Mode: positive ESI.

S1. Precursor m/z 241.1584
67.055 16 C5H7+
79.055 10 C6H7+
81.070 31 C6H9+
93.070 29 C7H9+
95.086 36 C7H11+
105.070 15 C8H9+
107.086 19 C8H11+
109.101 14 C8H13+
119.086 22 C9H11+
121.065 11 C8H9O+
121.101 22 C9H13+
135.080 11 C9H11O+
135.117 13 C10H15+
145.101 12 C11H13+
157.101 14 C12H13+
163.040 14
171.117 11 C13H15+
197.133 11 C15H17+
199.148 12 C15H19+
213.164 14 C16H21+
223.149 13 C17H19+
241.159 100 C17H21O+ (precursor)
Interpretation: The ion is C17H21O+. Confidence 0.99. Retention time: 1104 s.

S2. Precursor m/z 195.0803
71.086 9
79.055 8 C6H7+
81.071 4
84.960 13
93.070 8
95.086 4
99.081 8
102.971 6
107.086 5
109.959 4
121.102 5
149.133 16
163.039 7
167.086 100 C13H11+
168.089 9
177.127 4
177.164 5
195.080 40 C14H11O+ (precursor)
Interpretation: The ion is C14H11O+. Confidence 1.00. Retention time: 1104 s.

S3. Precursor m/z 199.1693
55.055 15 C4H7+
57.070 12 C4H9+
69.070 100 C5H9+
71.050 8 C4H7O+
81.070 13 C6H9+
83.086 22 C6H11+
84.960 23
97.101 18 C7H13+
102.970 8
106.066 11
107.086 13 C8H11+
111.081 8 C7H11O+
111.117 75 C8H15+
121.101 9 C9H13+
139.112 9 C9H15O+
153.090 6
163.148 26 C12H19+
171.117 8
181.159 9 C12H21O+
192.157 7
Interpretation: The ion is C12H23O2+. Confidence 1.00. Retention time: 1105 s.

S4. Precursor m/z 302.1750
67.099 17
83.086 10 C6H11+
134.885 5
159.117 5 C12H15+
197.096 17 C14H13O+
225.091 100 C15H13O2+
226.094 7
240.234 6
Interpretation: The ion is C18H24NO3+. Confidence 0.99. Retention time: 1108 s.

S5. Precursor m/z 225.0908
71.086 6
81.070 5
99.081 6
105.034 12 C7H5O+
109.065 12 C7H9O+
165.070 27 C13H9+
197.096 100 C14H13O+
198.099 11
225.091 51 C15H13O2+ (precursor)
Interpretation: The ion is C15H13O2+. Confidence 1.00. Retention time: 1112 s.

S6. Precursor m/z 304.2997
58.066 3 C3H8N+
69.070 1 C5H9+
83.038 1
91.055 13 C7H7+
111.117 3 C8H15+
121.065 1
133.844 1
167.108 1
212.237 13 C14H30N+
213.241 1
239.188 1
304.300 100 C21H38N+ (precursor)
Interpretation: The ion is C21H38N+. Class: Benzene and substituted derivatives. Confidence 1.00. Retention time: 1116 s.

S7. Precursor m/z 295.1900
57.070 19 C4H9+
83.086 11 C6H11+
85.029 70 C4H5O2+
101.024 26 C4H5O3+
111.044 6 C6H7O2+
121.102 8 C9H13+
133.101 7 C10H13+
137.060 41 C8H9O2+
139.112 19 C9H15O+
149.060 7 C9H9O2+
149.132 7 C11H17+
161.097 9 C11H13O+
175.112 23 C12H15O+
193.122 22 C12H17O2+
195.174 9 C13H23O+
203.107 9
221.117 100 C13H17O3+
222.120 12
231.174 7 C16H23O+
239.127 20 C13H19O4+
277.180 39 C17H25O3+
295.190 50 C17H27O4+ (precursor)
Interpretation: The ion is C17H27O4+. Confidence 1.00. Retention time: 1118 s.

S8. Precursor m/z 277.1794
57.071 4 C4H9+
81.070 6 C6H9+
111.044 14 C6H7O2+
135.117 4 C10H15+
137.060 100 C8H9O2+
138.063 5
147.117 4 C11H15+
161.096 5 C11H13O+
175.112 4 C12H15O+
203.179 9 C15H23+
231.174 11 C16H23O+
235.169 31 C15H23O2+
236.171 4
249.184 8 C16H25O2+
277.180 81 C17H25O3+ (precursor)
Interpretation: The ion is C17H25O3+. Confidence 1.00. Possibly an in-source product of S7. Retention time: 1119 s.

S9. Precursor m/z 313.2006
57.070 5 C4H9+
95.086 4 C7H11+
111.044 9 C6H7O2+
135.117 5 C10H15+
137.060 62 C8H9O2+
138.063 4
151.074 4
161.096 5 C11H13O+
165.054 5 C9H9O3+
203.179 8 C15H23+
231.174 17
249.185 23 C16H25O2+
250.187 4
277.180 100 C17H25O3+
278.183 15
295.191 28 C17H27O4+
Interpretation: The ion is C17H29O5+. Confidence 0.98. Retention time: 1119 s.

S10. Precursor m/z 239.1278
57.071 30 C4H9+
84.960 4
89.060 5 C4H9O2+
123.044 18 C7H7O2+
137.060 23 C8H9O2+
165.055 100 C9H9O3+
166.058 8
183.065 17 C9H11O4+
221.117 6 C13H17O3+
Interpretation: The ion is C13H19O4+. Confidence 1.00. Retention time: 1121 s.

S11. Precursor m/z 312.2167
57.071 10 C4H9+
81.070 5 C6H9+
109.102 5 C8H13+
111.044 6 C6H7O2+
137.060 50 C8H9O2+
147.117 5 C11H15+
161.096 24 C11H13O+
165.055 35 C9H9O3+
175.148 4 C13H19+
183.065 34 C9H11O4+
203.107 15
203.179 5 C15H23+
221.117 12
231.175 17 C16H23O+
249.185 20 C16H25O2+
277.180 100 C17H25O3+
295.191 27 C17H27O4+
Interpretation: Likely formula C17H26O4 ([M+NH4]+, ion C17H30NO4+). Confidence 0.98. Retention time: 1122 s.

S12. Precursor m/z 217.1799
55.055 12 C4H7+
69.070 40 C5H9+
71.050 8 C4H7O+
81.070 10 C6H9+
83.086 33 C6H11+
89.060 9
93.070 14 C7H9+
95.086 9 C7H11+
97.065 15 C6H9O+
107.086 11 C8H11+
109.102 10 C8H13+
111.044 11
111.080 15 C7H11O+
111.117 19 C8H15+
121.102 8 C9H13+
149.133 100 C11H17+
150.135 8
155.070 15
167.143 60 C11H19O+
168.146 8
173.081 16
202.963 10
Interpretation: Likely formula C12H24O3 ([M+H]+, ion C12H25O3+). Confidence 0.98. Retention time: 1125 s.

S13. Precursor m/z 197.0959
105.034 100 C7H5O+
106.037 4
119.049 40 C8H7O+
197.096 47 C14H13O+ (precursor)
Interpretation: The ion is C14H13O+. Class: Benzene and substituted derivatives. Confidence 1.00. Retention time: 1137 s.

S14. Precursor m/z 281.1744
111.044 16 C6H7O2+
121.101 7 C9H13+
135.081 6 C9H11O+
137.060 100 C8H9O2+
138.063 5
149.096 4 C10H13O+
161.096 7 C11H13O+
189.164 11 C14H21+
199.148 4 C15H19+
207.174 5 C14H23O+
217.158 18 C15H21O+
227.143 4 C16H19O+
235.169 17 C15H23O2+
263.164 29 C16H23O3+
281.175 85 C16H25O4+ (precursor)
Interpretation: The ion is C16H25O4+. Confidence 0.99. Retention time: 1138 s.

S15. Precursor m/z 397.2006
55.018 7 C3H3O+
81.034 22 C5H5O+
93.070 16 C7H9+
95.086 15 C7H11+
105.070 7 C8H9+
107.086 16 C8H11+
119.086 100 C9H11+
121.065 10 C8H9O+
121.101 7 C9H13+
133.065 11 C9H9O+
133.101 10 C10H13+
135.081 36 C9H11O+
145.065 19 C10H9O+
157.100 7
163.075 25 C10H11O2+
173.096 8 C12H13O+
197.096 9 C14H13O+
201.090 12
211.076 8 C14H11O2+
277.120 7
379.191 8 C24H27O4+
397.201 8 C24H29O5+ (precursor)
Interpretation: The ion is C24H29O5+. Confidence 0.98. Retention time: 1143 s.

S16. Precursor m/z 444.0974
69.034 32 C4H5O+
81.034 5 C5H5O+
83.050 6 C5H7O+
85.029 5 C4H5O2+
111.044 7 C6H7O2+
125.015 100 C7H6Cl+
129.055 14 C6H9O3+
141.010 6 C7H6ClO+
147.065 44 C6H11O4+
287.068 9 C13H16ClO5+
Interpretation: Likely formula C20H20Cl2O6 ([M+NH4]+, ion C20H24Cl2NO6+). Confidence 0.99. Retention time: 1147 s.
Structure candidates for C20H20Cl2O6 [M+NH4]+, most likely first: OCC(O)C1OC(c2cccc(Cl)c2)OC2COC(c3cccc(Cl)c3)OC21 (0.08); OCC1OC(c2cccc(Cl)c2)OCC(O)C2OC(c3cccc(Cl)c3)OC12 (0.05); OCC(O)C1OC(c2ccc(Cl)cc2)OC2COC(c3ccc(Cl)cc3)OC21 (0.05); OC(C1COC(c2ccc(Cl)cc2)O1)C(O)C1COC(c2ccc(Cl)cc2)O1 (0.04); OCC(O)C1OC(c2ccc(Cl)cc2)OCC2OC(c3ccc(Cl)cc3)OC21 (0.04); something else (0.74)

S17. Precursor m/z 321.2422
107.086 5 C8H11+
275.237 12 C19H31O+
285.222 4 C20H29O+
303.232 100 C20H31O2+
304.235 15
321.243 17 C20H33O3+ (precursor)
Interpretation: The ion is C20H33O3+. Confidence 1.00. Retention time: 1149 s.

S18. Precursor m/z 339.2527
67.055 14 C5H7+
69.070 8 C5H9+
81.070 12 C6H9+
83.086 23 C6H11+
93.070 7 C7H9+
95.086 27 C7H11+
97.101 9 C7H13+
105.070 10 C8H9+
107.085 11 C8H11+
146.905 6
163.148 8 C12H19+
175.096 8
187.147 8
191.143 7 C13H19O+
243.021 6
275.236 8
285.220 8
303.231 100 C20H31O2+
304.235 17
304.817 6
321.242 47 C20H33O3+
322.243 6
Interpretation: The ion is C20H35O4+. Confidence 1.00. Retention time: 1152 s.
Structure candidates for C20H34O4 [M+H]+, most likely first: 11-Deoxy-PGE1, CCCCCC(O)C=CC1CCC(=O)C1CCCCCCC(=O)O (0.13); something else (0.87)

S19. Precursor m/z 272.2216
71.086 5 C5H11+
95.086 6 C7H11+
109.101 4 C8H13+
135.117 4 C10H15+
191.179 7 C14H23+
208.206 11 C14H26N+
209.190 4 C14H25O+
254.211 100 C15H28NO2+
255.215 14
Interpretation: Likely formula C15H29NO3 ([M+H]+, ion C15H30NO3+). Confidence 0.94. Retention time: 1156 s.
Structure candidates for C15H29NO3 [M+H]+, most likely first: 15-amino-15-oxopentadecanoic acid, NC(=O)CCCCCCCCCCCCCC(=O)O (in silico) (0.16); something else (0.84)

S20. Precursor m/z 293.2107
67.055 16 C5H7+
69.070 16 C5H9+
81.070 25 C6H9+
91.055 13 C7H7+
93.070 57 C7H9+
95.086 15 C7H11+
101.060 29 C5H9O2+
107.086 30 C8H11+
111.044 23 C6H7O2+
119.086 13 C9H11+
121.101 18 C9H13+
129.055 29 C6H9O3+
131.086 15 C10H11+
145.101 20 C11H13+
147.065 14
149.024 16
149.132 100 C11H17+
159.117 17 C12H15+
229.195 30 C17H25+
257.191 25 C18H25O+
275.201 61 C18H27O2+
293.208 11 C18H29O3+ (precursor)
Interpretation: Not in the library, but it fragments like FA 20:4;O offset by -28.0313 = -C2H4. So [M+H]+ of C18H28O3. Reads as C2H4 fewer (chain two carbons shorter). The formula is firmer than the structure. Retention time: 1161 s.

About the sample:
Organism or sample type: Pavona decussata
Mass spectrometer: ThermoTM Q-ExactiveTM mass spectrometer
Preparation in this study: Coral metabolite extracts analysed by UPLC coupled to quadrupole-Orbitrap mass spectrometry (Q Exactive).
Material: coral
Title: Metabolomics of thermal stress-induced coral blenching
